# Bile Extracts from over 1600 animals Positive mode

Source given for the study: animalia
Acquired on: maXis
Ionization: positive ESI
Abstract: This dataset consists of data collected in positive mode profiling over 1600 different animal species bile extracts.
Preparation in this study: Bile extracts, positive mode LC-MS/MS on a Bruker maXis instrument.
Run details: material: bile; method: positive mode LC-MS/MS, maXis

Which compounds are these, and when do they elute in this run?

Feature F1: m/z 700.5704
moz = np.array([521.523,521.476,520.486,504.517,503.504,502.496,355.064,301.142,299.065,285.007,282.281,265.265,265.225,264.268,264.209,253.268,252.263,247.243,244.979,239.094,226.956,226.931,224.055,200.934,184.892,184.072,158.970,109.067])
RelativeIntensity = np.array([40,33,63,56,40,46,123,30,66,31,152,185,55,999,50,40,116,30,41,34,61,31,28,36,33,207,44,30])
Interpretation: Lipid: HexCer 18:1;O2/16:0 (C40H77NO8, [M+H]+). RT = 8.62 min

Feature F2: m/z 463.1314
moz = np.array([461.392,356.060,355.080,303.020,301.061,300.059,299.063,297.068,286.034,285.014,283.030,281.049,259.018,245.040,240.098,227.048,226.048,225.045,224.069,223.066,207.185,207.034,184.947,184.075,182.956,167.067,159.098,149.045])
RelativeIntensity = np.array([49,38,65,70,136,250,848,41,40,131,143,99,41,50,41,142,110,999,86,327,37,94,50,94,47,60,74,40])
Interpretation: Peaks explained: 223.066 C14H8FN2+, 184.075 C12H10NO+. Composition C23H22F3N2O3S+; not identified further. Estimated probability 0.92. RT = 7.07 min

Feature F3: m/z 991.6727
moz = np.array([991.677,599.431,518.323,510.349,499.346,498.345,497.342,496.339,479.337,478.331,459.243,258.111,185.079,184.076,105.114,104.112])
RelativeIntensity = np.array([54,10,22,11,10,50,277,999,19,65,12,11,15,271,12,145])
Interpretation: Composition C48H101N2O14P2+; not identified further. Class: Glycerophospholipids. Estimated probability 0.98. RT = 5.89 min

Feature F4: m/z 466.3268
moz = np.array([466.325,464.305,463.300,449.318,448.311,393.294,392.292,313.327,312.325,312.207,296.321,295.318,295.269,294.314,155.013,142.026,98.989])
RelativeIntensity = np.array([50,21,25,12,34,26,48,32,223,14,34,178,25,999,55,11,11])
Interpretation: Assigned ions: 392.292 C20H43NO4P+, 312.325 C20H42NO+, 294.314 C20H40N+. C23H49NO6P+; most likely C23H48NO6P as [M+H]+. No structure assigned. Estimated probability 0.98. RT = 6.50 min.
Ranked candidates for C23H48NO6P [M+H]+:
CCCCCCCCC=CCCCCCCCCNCCOP(=O)(O)OCC(O)CO (in silico), p=0.09
other, p=0.91

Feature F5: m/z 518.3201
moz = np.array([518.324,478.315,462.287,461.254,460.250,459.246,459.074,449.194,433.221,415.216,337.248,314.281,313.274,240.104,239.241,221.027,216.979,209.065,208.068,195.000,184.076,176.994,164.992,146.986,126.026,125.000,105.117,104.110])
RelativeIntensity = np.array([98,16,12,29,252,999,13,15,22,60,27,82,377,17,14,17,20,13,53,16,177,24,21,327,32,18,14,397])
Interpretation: Fragments: 459.246 C21H41NaO7P+, 313.274 C19H37O3+. Lipid LPC 16:0 (C24H50NO7P, [M+Na]+); chains and positions are not fixed. Estimated probability 0.95. RT = 5.91 min

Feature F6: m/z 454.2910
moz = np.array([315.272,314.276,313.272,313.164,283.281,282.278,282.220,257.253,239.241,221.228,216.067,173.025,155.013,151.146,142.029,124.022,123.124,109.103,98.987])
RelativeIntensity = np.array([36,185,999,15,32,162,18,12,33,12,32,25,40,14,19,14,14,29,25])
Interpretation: Assigned ions: 313.272 C19H37O3+, 282.278 C18H36NO+. [M+H]+ of LPE 16:0, C21H44NO7P (rule-based lipid annotation). Branching and the place of the chain on the backbone are not determined. RT = 5.85 min

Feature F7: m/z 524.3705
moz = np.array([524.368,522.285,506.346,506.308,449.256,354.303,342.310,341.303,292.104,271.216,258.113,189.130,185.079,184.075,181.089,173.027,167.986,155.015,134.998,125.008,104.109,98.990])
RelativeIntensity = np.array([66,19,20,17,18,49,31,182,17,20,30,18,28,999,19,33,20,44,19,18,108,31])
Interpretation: Assigned ions: 354.303 C21H40NO3+, 104.109 C5H14NO+. Level 3: LPC 18:0 | C26H54NO7P | [M+H]+. RT = 6.76 min

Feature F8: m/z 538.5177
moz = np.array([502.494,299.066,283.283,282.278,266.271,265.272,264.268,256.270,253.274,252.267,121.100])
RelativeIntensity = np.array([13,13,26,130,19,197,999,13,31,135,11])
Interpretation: Assigned ions: 282.278 C18H36NO+, 264.268 C18H34N+, 252.267 C17H34N+. ceramide; Cer 18:1;O2/16:0; C34H67NO3; [M+H]+. RT = 9.33 min

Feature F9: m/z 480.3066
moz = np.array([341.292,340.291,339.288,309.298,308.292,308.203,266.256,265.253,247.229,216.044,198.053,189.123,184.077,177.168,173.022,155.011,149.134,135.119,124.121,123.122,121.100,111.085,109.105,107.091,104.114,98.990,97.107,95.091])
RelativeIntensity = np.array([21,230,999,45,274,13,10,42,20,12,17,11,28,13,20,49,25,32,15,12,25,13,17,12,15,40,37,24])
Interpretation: Fragments: 339.288 C21H39O3+, 155.011 C3H8O5P+. LPE 18:1, C23H46NO7P, [M+H]+; lysophosphatidylethanolamine by its class-specific fragments. The chain is known only by its carbons and double bonds. RT = 5.98 min

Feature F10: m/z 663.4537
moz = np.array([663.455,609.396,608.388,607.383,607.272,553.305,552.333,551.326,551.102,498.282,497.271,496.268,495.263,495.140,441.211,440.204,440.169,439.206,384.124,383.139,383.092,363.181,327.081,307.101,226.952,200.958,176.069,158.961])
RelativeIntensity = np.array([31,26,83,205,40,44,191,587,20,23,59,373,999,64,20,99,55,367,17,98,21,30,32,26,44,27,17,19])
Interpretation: Fragments: 551.326 C34H48O4P+, 495.263 C30H40O4P+. C42H63O4P, seen as [M+H]+. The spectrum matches Tris(2,4-di-tert-butylphenyl)phosphate, CC(C)(C)c1ccc(OP(=O)(Oc2ccc(C(C)(C)C)cc2C(C)(C)C)Oc2ccc(C(C)(C)C)cc2C(C)(C)C)c(C(C)(C)C)c1 (MSI level 2). RT = 9.77 min

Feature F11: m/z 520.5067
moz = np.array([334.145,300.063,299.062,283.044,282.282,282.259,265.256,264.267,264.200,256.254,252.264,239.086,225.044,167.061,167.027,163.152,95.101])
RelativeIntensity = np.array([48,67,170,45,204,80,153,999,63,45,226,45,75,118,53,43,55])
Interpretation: Assigned ions: 282.282 C18H36NO+, 264.267 C18H34N+. Lipid: Cer 18:1;O2/16:0 (C34H67NO3, [M+H-H2O]+). RT = 9.34 min
